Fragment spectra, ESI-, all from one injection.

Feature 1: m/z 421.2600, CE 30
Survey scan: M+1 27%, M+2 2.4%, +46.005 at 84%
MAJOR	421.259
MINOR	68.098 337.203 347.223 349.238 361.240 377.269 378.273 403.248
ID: The ion is C24H37O6-. Observed at 10.3 min.
Fragment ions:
421.259: precursor
403.248: C24H35O5-
377.269: C23H37O4-
361.240: C22H33O4-
349.238: C21H33O4-
347.223: C21H31O4-
337.203: C19H29O5-

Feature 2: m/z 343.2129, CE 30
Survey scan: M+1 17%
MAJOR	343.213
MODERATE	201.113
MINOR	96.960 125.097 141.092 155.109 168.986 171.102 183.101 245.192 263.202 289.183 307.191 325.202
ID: The ion is C18H31O6-. Observed at 10.5 min.
Fragment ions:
343.213: precursor
325.202: C18H29O5-
307.191: C18H27O4-
263.202: C17H27O2-
245.192: C17H25O-
201.113: C10H17O4-
171.102: C9H15O3-
155.109: C9H15O2-
141.092: C8H13O2-
125.097: C8H13O-

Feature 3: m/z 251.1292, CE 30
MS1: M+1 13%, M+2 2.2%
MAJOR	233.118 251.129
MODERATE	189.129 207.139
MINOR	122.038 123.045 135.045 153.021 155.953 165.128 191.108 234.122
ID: Likely formula C14H20O4 ([M-H]-, ion C14H19O4-). Observed at 10.4 min.
Structure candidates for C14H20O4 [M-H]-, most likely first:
O=C(O)CCCCCCCc1cc(O)cc(O)c1 (in silico): 0.13
not listed: 0.87
Fragment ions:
251.129: precursor
233.118: C14H17O3-
207.139: C13H19O2-
191.108: C12H15O2-
189.129: C13H17O-
165.128: C11H17O-
135.045: C8H7O2-
123.045: C7H7O2-

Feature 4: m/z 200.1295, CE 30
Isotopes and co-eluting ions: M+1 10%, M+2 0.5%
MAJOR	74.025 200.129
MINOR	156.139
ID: Likely formula C10H19NO3 ([M-H]-, ion C10H18NO3-). Observed at 10.5 min.
Structure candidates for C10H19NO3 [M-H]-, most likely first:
Capryloylglycine, CCCCCCCC(=O)NCC(=O)O: 0.48
not listed: 0.52
Fragment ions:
200.129: precursor
156.139: C9H18NO-
74.025: C2H4NO2-

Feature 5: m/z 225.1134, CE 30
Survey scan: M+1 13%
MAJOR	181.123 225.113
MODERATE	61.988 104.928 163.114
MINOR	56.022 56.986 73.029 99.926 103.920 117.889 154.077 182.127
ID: The ion is C12H17O4-. Observed at 10.4 min.
Fragment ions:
225.113: precursor
181.123: C11H17O2-
163.114: C11H15O-
73.029: C3H5O2-

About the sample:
Instrument: Thermo Scientific Q Exactive Plus
